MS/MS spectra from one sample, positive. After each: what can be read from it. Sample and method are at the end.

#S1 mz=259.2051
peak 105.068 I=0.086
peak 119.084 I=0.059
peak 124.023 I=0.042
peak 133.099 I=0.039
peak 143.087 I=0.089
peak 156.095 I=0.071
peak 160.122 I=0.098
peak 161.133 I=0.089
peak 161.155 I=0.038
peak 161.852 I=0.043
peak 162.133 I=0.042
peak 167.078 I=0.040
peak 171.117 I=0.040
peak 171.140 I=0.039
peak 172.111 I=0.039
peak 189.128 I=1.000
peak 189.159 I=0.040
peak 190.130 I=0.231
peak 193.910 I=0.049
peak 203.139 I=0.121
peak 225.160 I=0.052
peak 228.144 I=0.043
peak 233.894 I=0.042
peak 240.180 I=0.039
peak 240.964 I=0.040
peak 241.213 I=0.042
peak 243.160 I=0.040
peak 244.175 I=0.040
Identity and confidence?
C18H27O+; most likely C18H26O as [M+H]+. No structure assigned. (p = 0.92). Observed at 7.8 min.
Peak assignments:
- 105.068 = C8H9+
- 143.087 = C11H11+
- 161.133 = C12H17+
- 171.117 = C13H15+
- 189.128 = C13H17O+
Candidates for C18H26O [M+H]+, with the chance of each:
- Versalide, CCc1cc2c(cc1C(C)=O)C(C)(C)CCC2(C)C (0.20)
- traseolide, CC(=O)c1cc2c(cc1C)C(C)(C)C(C)C2C(C)C (0.17)
- none of these (0.63)

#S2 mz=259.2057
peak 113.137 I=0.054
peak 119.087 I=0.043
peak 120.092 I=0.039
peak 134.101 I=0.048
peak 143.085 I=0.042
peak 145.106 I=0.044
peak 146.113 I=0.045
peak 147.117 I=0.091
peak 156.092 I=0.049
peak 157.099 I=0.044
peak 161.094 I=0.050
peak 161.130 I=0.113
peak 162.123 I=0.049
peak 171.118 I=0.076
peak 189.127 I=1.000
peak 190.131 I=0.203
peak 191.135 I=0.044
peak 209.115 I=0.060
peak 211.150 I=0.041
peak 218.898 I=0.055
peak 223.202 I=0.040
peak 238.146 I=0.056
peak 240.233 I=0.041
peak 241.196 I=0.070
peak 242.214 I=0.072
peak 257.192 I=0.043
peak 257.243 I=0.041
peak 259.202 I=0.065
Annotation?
C18H27O+; most likely C18H26O as [M+H]+. No structure assigned. (p = 0.91). Observed at 7.8 min.
Peak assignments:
- 143.085 = C11H11+
- 147.117 = C11H15+
- 189.127 = C13H17O+
- 241.196 = C18H25+
Candidates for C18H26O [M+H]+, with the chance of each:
- Versalide, CCc1cc2c(cc1C(C)=O)C(C)(C)CCC2(C)C (0.38)
- CC(=O)c1cc2c(cc1C)C(C)(C)CC(C)C2(C)C (0.04)
- none of these (0.58)

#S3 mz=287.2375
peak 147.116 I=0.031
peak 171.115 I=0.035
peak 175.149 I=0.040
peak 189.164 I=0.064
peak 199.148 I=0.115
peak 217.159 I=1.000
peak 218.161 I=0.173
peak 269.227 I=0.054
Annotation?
The ion is C20H31O+. (p = 1.00). Observed at 7.9 min.
Peak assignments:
- 175.149 = C13H19+
- 189.164 = C14H21+
- 199.148 = C15H19+
- 217.159 = C15H21O+
- 269.227 = C20H29+

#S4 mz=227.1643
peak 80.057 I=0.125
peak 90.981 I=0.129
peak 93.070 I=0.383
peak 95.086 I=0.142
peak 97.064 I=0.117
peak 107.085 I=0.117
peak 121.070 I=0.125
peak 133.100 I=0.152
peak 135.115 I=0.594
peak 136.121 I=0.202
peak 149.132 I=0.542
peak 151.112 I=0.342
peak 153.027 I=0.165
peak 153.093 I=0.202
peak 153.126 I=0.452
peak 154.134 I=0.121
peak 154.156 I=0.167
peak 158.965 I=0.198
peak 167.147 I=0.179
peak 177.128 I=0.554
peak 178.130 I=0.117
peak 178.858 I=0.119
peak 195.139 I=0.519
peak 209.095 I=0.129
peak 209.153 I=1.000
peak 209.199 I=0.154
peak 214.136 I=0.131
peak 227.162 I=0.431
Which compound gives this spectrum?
The ion is C13H23O3+. (p = 1.00). Observed at 8.4 min.
Peak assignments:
- 93.070 = C7H9+
- 95.086 = C7H11+
- 97.064 = C6H9O+
- 107.085 = C8H11+
- 133.100 = C10H13+
- 135.115 = C10H15+
- 149.132 = C11H17+
- 151.112 = C10H15O+
- 153.126 = C10H17O+
- 177.128 = C12H17O+
- 195.139 = C12H19O2+
- 209.153 = C13H21O2+
- 227.162 = precursor

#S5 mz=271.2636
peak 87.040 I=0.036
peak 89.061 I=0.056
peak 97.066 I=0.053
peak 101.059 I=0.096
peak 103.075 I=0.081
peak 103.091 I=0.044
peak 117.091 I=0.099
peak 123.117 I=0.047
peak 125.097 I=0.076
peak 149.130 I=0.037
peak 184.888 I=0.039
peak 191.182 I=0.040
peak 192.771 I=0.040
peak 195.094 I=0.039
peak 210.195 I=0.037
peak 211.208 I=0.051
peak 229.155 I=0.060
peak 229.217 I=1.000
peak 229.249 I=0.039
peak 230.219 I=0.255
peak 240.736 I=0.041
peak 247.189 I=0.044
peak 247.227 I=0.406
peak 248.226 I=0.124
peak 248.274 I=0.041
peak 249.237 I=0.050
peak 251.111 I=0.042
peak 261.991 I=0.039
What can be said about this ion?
C17H35O2+; most likely C17H34O2 as [M+H]+. No structure assigned. Likely class: Fatty Acyls. (p = 0.99). Observed at 8.8 min.
Peak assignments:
- 97.066 = C6H9O+
- 101.059 = C5H9O2+
- 103.075 = C5H11O2+
- 117.091 = C6H13O2+
- 123.117 = C9H15+
- 125.097 = C8H13O+
- 229.217 = C14H29O2+
Candidates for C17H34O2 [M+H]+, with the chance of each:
- Isopropyl myristate, CCCCCCCCCCCCCC(=O)OC(C)C (0.49)
- Ethyl pentadecanoate, CCCCCCCCCCCCCCC(=O)OCC (0.21)
- Propyl tetradecanoate, CCCCCCCCCCCCCC(=O)OCCC (0.03)
- none of these (0.27)

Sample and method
Organism listed for the study: Homo sapiens
MS platform: maXis
Material: personal beauty product
Method: UPLC-Q-TOF maXis positive mode
Project: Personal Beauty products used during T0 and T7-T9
